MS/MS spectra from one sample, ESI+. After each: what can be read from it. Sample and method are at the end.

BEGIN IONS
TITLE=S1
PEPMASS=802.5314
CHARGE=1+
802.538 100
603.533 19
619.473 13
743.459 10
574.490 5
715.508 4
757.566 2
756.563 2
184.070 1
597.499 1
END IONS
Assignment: [M+Na]+ of PC 36:5, C44H78NO8P. RT 5.9 min.
Annotated peaks: 619.473: C41H63O4+; 743.459: C41H69NaO8P+ loss of C3H9N; 802.538: precursor

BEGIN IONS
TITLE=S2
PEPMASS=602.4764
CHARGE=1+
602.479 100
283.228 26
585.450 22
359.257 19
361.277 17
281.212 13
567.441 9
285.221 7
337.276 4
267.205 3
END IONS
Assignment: Composition C37H64NO5+; not identified further. Class: Glycerolipids. RT 6.2 min.
Annotated peaks: 281.212: C17H29O3+; 283.228: C20H29N+•; 285.221: C20H29O+; 337.276: C24H35N+•; 359.257: C23H35O3+; 567.441: C37H59O4+ loss of H2O + NH3; 585.450: C37H61O5+ loss of NH3; 602.479: precursor

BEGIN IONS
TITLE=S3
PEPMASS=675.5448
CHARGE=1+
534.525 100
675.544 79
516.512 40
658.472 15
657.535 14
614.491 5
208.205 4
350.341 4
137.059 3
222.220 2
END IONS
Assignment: [M+H]+ of PE-Cer 35:1;O2, C37H75N2O6P. RT 6.5 min.
Annotated peaks: 208.205: C14H26N+; 350.341: C23H44NO+; 516.512: C35H66NO+; 534.525: C35H68NO2+; 614.491: C35H69NO5P+ loss of C2H7NO; 657.535: C37H74N2O5P+ loss of H2O; 675.544: precursor

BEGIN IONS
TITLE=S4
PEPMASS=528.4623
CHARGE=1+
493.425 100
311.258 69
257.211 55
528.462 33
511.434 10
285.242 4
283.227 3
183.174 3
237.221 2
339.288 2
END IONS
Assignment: Level 3: DG 12:0_16:1 | C31H58O5 | [M+NH4]+. RT 6.2 min.
Annotated peaks: 257.211: C15H29O3+; 311.258: C19H35O3+; 493.425: C31H57O4+ loss of H2O + NH3; 511.434: C31H59O5+ loss of NH3; 528.462: precursor

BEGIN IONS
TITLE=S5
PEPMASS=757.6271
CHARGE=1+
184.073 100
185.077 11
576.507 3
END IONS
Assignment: [M+H]+ of SM 38:2;O2, C43H85N2O6P. RT 6.3 min.
Annotated peaks: 184.073: C5H15NO4P+

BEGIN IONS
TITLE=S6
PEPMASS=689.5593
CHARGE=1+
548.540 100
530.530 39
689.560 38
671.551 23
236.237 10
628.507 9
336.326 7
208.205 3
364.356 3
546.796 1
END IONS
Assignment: Ion C38H78N2O6P+, likely [M+H]+ of C38H77N2O6P; structure open. Class: Organic phosphoric acids and derivatives. RT 6.7 min.
Annotated peaks: 236.237: C16H30N+; 336.326: C22H42NO+; 530.530: C36H68NO+; 548.540: C36H70NO2+; 628.507: C36H71NO5P+ loss of C2H7NO; 671.551: C38H76N2O5P+ loss of H2O; 689.560: precursor

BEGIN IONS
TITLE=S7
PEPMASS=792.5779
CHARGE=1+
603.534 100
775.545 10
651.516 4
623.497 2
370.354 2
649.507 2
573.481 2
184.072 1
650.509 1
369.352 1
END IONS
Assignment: phosphatidylglycerol (or its isomer BMP); PG 36:2; C42H79O10P; [M+NH4]+. RT 6.0 min.
Annotated peaks: 603.534: C39H71O4+; 651.516: C39H71O7+; 775.545: C42H80O10P+ loss of NH3

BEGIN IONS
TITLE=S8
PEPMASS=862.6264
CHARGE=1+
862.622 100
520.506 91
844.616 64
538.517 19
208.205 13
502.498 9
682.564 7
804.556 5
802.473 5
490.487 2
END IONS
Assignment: C46H87NO13, [M+H]+: Hex2Cer 34:1;O2 or an isomer (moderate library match). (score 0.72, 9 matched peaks). RT 6.0 min.
Annotated peaks: 502.498: C34H64NO+; 520.506: C34H66NO2+; 538.517: C34H68NO3+; 682.564: C40H76NO7+; 862.622: precursor

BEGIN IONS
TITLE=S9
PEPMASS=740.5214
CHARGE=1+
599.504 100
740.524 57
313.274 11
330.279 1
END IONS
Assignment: Composition C41H75NO8P+; not identified further. RT 6.5 min.
Annotated peaks: 313.274: C19H37O3+; 599.504: C39H67O4+; 740.524: precursor

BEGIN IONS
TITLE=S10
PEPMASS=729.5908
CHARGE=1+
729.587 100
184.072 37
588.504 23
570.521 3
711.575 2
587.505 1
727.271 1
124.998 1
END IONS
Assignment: sphingomyelin; SM 36:2;O2; C41H81N2O6P; [M+H]+. Sum composition; the individual chains are not resolved. RT 6.2 min.
Annotated peaks: 184.072: C5H15NO4P+; 570.521: C38H68NO2+; 711.575: C41H80N2O5P+ loss of H2O; 729.587: precursor

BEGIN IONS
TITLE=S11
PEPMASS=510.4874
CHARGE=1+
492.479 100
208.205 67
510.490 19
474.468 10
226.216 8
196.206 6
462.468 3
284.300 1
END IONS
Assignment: Ion C32H64NO3+, likely [M+H]+ of C32H63NO3; structure open. Class: Sphingolipids. RT 6.3 min.
Annotated peaks: 196.206: C13H26N+; 208.205: C14H26N+; 226.216: C14H28NO+; 474.468: C32H60NO+ loss of 2 H2O; 492.479: C32H62NO2+ loss of H2O; 510.490: precursor

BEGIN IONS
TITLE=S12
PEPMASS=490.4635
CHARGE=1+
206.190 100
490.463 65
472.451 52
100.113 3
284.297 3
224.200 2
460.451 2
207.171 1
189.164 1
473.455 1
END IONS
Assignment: Level 4: C32H60NO2+. RT 6.0 min.
Annotated peaks: 206.190: C14H24N+; 472.451: C32H58NO+ loss of H2O; 490.463: precursor

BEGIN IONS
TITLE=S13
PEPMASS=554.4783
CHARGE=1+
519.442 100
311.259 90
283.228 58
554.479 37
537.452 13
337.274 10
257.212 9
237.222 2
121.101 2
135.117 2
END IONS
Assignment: Head-group and chain ions give diacylglycerol: DG 14:1_16:1, C33H60O5, [M+NH4]+. RT 6.4 min.
Annotated peaks: 257.212: C15H29O3+; 283.228: C17H31O3+; 311.259: C19H35O3+; 337.274: C21H37O3+; 519.442: C33H59O4+ loss of H2O + NH3; 537.452: C33H61O5+ loss of NH3; 554.479: precursor

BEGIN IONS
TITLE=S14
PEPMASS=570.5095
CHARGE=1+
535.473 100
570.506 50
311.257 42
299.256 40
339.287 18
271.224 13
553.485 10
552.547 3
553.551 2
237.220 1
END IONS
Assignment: Fragments are those of a diacylglycerol. Mass fits DG 31:1, C34H64O5, as [M+NH4]+. RT 7.1 min.
Annotated peaks: 299.256: C18H35O3+; 311.257: C19H35O3+; 339.287: C21H39O3+; 535.473: C34H63O4+ loss of H2O + NH3; 553.485: C34H65O5+ loss of NH3; 570.506: precursor

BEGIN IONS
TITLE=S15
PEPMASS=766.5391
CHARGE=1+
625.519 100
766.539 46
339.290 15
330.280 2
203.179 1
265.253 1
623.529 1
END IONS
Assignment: PE 38:5, C43H76NO8P, [M+H]+; phosphatidylethanolamine by its class-specific fragments. RT 6.6 min.
Annotated peaks: 339.290: C21H39O3+; 625.519: C41H69O4+; 766.539: precursor

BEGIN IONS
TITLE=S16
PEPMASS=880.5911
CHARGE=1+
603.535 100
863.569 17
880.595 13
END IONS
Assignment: Ion C45H87NO13P+, likely [M+NH4]+ of C45H83O13P; structure open. Class: Glycerophospholipids. RT 5.9 min.
Annotated peaks: 603.535: C39H71O4+; 880.595: precursor

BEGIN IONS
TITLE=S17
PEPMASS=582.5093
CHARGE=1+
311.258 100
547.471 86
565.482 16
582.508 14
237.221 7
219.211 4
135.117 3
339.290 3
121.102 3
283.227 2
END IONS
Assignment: DG 16:1_16:1, C35H64O5, [M+NH4]+; diacylglycerol by its class-specific fragments. RT 7.0 min.
Annotated peaks: 237.221: C16H29O+; 311.258: C19H35O3+; 547.471: C35H63O4+ loss of H2O + NH3; 565.482: C35H65O5+ loss of NH3; 582.508: precursor

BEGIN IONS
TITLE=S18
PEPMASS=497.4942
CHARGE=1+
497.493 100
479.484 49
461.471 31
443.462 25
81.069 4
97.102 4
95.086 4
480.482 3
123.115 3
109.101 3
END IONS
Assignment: Formula only (level 4): C32H64O3, [M+H]+. RT 6.0 min.
Annotated peaks: 81.069: C6H9+; 95.086: C7H11+; 97.102: C7H13+; 109.101: C8H13+; 443.462: C32H59+ loss of 3 H2O; 461.471: C32H61O+ loss of 2 H2O; 479.484: C32H63O2+ loss of H2O; 497.493: precursor

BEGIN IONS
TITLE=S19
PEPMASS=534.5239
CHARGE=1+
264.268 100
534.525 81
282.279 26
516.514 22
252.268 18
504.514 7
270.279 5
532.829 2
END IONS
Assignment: Composition C35H68NO2+; not identified further. Class: Sphingolipids. RT 7.1 min.
Annotated peaks: 252.268: C17H34N+; 264.268: C18H34N+; 270.279: C17H36NO+; 282.279: C18H36NO+; 504.514: C34H66NO+ loss of CH2O; 516.514: C35H66NO+ loss of H2O; 534.525: precursor

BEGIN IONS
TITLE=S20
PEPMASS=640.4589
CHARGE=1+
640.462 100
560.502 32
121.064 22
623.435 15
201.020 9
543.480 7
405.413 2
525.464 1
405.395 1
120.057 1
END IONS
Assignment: Ion C36H66NO6S+, likely [M+H]+ of C36H65NO6S; structure open. RT 5.9 min.
Annotated peaks: 121.064: C8H9O+; 201.020: C8H9O4S+; 560.502: C36H66NO3+ loss of SO3; 623.435: C36H63O6S+ loss of NH3; 640.462: precursor
Possible structures for C36H65NO6S [M+H]+ (probability): O=C(CCCCCCCCCCCCCCCCCCCCCCCCCCCO)NCCc1ccc(OS(=O)(=O)O)cc1 (in silico) 0.20; none of these 0.80

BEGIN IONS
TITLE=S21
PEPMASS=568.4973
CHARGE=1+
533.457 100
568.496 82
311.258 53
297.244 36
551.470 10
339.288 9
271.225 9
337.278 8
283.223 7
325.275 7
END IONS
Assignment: Composition C34H66NO5+; not identified further. Class: Glycerolipids. RT 6.7 min.
Annotated peaks: 271.225: C16H31O3+; 311.258: C19H35O3+; 325.275: C20H37O3+; 339.288: C21H39O3+; 533.457: C34H61O4+ loss of H2O + NH3; 568.496: precursor

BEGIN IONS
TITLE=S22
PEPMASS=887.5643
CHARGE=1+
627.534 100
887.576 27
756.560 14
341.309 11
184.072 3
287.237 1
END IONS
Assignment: Ion C47H84O13P+, likely [M+H]+ of C47H83O13P; structure open. Class: Glycerophospholipids. RT 5.9 min.
Annotated peaks: 627.534: C41H71O4+

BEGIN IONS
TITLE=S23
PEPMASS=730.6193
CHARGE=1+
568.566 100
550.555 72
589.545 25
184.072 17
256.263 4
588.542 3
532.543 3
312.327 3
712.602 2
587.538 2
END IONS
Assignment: Ion C42H84NO8+, likely [M+H]+ of C42H83NO8; structure open. Class: Sphingolipids. RT 7.1 min.
Annotated peaks: 184.072: C9H12O4+•; 256.263: C16H34NO+; 550.555: C36H72NO2+; 568.566: C36H74NO3+

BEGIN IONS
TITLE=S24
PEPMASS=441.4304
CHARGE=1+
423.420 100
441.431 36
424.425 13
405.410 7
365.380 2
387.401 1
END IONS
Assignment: Ion C28H57O3+, likely [M+H]+ of C28H56O3; structure open. RT 6.7 min.
Annotated peaks: 405.410: C28H53O+ loss of 2 H2O; 423.420: C28H55O2+ loss of H2O; 441.431: precursor

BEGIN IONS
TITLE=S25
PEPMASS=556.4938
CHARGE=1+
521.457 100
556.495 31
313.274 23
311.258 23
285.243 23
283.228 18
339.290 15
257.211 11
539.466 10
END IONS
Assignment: [M+NH4]+ of DG 30:1, C33H62O5 (rule-based lipid annotation). RT 6.9 min.
Annotated peaks: 257.211: C15H29O3+; 283.228: C17H31O3+; 285.243: C17H33O3+; 311.258: C19H35O3+; 313.274: C19H37O3+; 339.290: C21H39O3+; 521.457: C33H61O4+ loss of H2O + NH3; 539.466: C33H63O5+ loss of NH3; 556.495: precursor

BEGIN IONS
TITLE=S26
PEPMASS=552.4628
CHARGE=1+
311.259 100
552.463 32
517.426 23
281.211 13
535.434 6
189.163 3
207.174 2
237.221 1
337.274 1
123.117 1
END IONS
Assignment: Head-group and chain ions give diacylglycerol: DG 14:2_16:1, C33H58O5, [M+NH4]+. RT 6.1 min.
Annotated peaks: 281.211: C17H29O3+; 311.259: C19H35O3+; 517.426: C33H57O4+ loss of H2O + NH3; 535.434: C33H59O5+ loss of NH3; 552.463: precursor

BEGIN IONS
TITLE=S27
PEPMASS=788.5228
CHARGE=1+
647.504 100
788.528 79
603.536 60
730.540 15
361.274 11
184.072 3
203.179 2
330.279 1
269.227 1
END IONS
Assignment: Fragments are those of a phosphatidylethanolamine. Mass fits PE 40:8, C45H74NO8P, as [M+H]+. RT 6.0 min.
Annotated peaks: 361.274: C23H37O3+; 603.536: C39H71O4+; 647.504: C43H67O4+; 788.528: precursor

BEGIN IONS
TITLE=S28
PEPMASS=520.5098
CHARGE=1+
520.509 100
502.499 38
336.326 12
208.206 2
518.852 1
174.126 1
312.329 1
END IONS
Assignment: Precursor ion composition C34H66NO2+; no structure assigned. RT 6.1 min.
Annotated peaks: 208.206: C14H26N+; 336.326: C22H42NO+; 502.499: C34H64NO+ loss of H2O; 520.509: precursor

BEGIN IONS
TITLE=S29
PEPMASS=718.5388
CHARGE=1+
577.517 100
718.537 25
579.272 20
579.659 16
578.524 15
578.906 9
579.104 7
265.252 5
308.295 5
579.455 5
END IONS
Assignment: phosphatidylethanolamine; PE 34:1; C39H76NO8P; [M+H]+. RT 6.9 min.
Annotated peaks: 265.252: C18H33O+; 308.295: C20H38NO+; 577.517: C37H69O4+; 578.524: C33H73NO4P+; 718.537: precursor

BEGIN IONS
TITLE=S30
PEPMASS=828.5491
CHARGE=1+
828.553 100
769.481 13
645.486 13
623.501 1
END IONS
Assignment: Ion C46H80NNaO8P+, likely [M+Na]+ of C46H80NO8P; structure open. Class: Glycerophospholipids. RT 6.1 min.
Annotated peaks: 769.481: C43H71NaO8P+ loss of C3H9N; 828.553: precursor

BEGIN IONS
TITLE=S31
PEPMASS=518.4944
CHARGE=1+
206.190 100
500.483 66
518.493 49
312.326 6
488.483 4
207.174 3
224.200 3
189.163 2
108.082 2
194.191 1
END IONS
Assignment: Composition C34H64NO2+; not identified further. Class: Fatty Acyls. RT 6.7 min.
Annotated peaks: 206.190: C14H24N+; 312.326: C20H42NO+; 488.483: C33H62NO+ loss of CH2O; 500.483: C34H62NO+ loss of H2O; 518.493: precursor

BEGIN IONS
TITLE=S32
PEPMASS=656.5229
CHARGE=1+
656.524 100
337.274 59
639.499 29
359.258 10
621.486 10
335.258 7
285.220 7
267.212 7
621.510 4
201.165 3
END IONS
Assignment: diacylglycerol; DG 18:2_20:5; C41H66O5; [M+NH4]+. RT 6.9 min.
Annotated peaks: 267.212: C20H27+; 285.220: C20H29O+; 335.258: C21H35O3+; 337.274: C21H37O3+; 359.258: C23H35O3+; 621.486: C41H65O4+ loss of H2O + NH3; 639.499: C41H67O5+ loss of NH3; 656.524: precursor

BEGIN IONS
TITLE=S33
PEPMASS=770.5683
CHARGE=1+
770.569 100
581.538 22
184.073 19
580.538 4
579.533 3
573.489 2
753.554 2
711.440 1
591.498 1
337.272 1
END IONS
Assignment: Level 4: C43H81NO8P+. RT 6.3 min.
Annotated peaks: 184.073: C5H15NO4P+; 337.272: C21H37O3+; 573.489: C37H65O4+; 579.533: C37H71O4+; 591.498: C37H67O5+; 770.569: precursor

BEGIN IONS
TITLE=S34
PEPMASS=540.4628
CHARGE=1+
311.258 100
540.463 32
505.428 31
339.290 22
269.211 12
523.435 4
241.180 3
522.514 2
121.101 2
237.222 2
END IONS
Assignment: diacylglycerol; DG 13:1_16:1; C32H58O5; [M+NH4]+. RT 6.2 min.
Annotated peaks: 269.211: C16H29O3+; 311.258: C19H35O3+; 339.290: C21H39O3+; 505.428: C32H57O4+ loss of H2O + NH3; 540.463: precursor

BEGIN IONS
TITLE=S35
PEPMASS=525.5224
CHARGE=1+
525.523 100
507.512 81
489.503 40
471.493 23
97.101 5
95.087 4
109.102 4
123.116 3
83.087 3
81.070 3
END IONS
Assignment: Ion C34H69O3+, likely [M+H]+ of C34H68O3; structure open. RT 6.4 min.
Annotated peaks: 97.101: C7H13+; 109.102: C8H13+; 123.116: C9H15+; 471.493: C34H63+ loss of 3 H2O; 489.503: C34H65O+ loss of 2 H2O; 507.512: C34H67O2+ loss of H2O; 525.523: precursor

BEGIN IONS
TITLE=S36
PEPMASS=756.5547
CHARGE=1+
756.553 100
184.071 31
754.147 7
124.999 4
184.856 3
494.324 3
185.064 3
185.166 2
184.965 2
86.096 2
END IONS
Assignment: phosphatidylcholine; PC 34:3; C42H78NO8P; [M+H]+. RT 5.9 min.
Annotated peaks: 86.096: C5H12N+; 124.999: C2H6O4P+; 184.071: C9H12O4+•; 494.324: C24H49NO7P+; 756.553: precursor

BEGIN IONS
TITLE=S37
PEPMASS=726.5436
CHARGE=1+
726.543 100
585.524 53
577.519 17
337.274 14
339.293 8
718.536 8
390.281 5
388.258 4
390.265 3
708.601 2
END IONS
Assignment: Ion C41H77NO7P+, likely [M+H]+ of C41H76NO7P; structure open. Class: Glycerophospholipids. RT 6.9 min.
Annotated peaks: 337.274: C21H37O3+; 339.293: C24H37N+•; 388.258: C20H39NO4P+; 390.265: C23H36NO4+; 390.281: C27H36NO+; 577.519: C37H69O4+; 585.524: C39H69O3+; 726.543: precursor

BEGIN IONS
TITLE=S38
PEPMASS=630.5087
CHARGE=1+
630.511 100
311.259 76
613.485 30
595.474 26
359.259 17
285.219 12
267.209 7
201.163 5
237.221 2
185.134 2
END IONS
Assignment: [M+NH4]+ of DG 16:1_20:5, C39H64O5 (rule-based lipid annotation). RT 6.7 min.
Annotated peaks: 201.163: C15H21+; 267.209: C20H27+; 285.219: C20H29O+; 311.259: C19H35O3+; 359.259: C23H35O3+; 595.474: C39H63O4+ loss of H2O + NH3; 613.485: C39H65O5+ loss of NH3; 630.511: precursor

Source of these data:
Species: Aedes albopictus
This injection: material: eggs; treatment: long day photoperiod (16h light:8h dark), non-diapause; time: 11 days post-oviposition; method: QTOF positive mode
Project: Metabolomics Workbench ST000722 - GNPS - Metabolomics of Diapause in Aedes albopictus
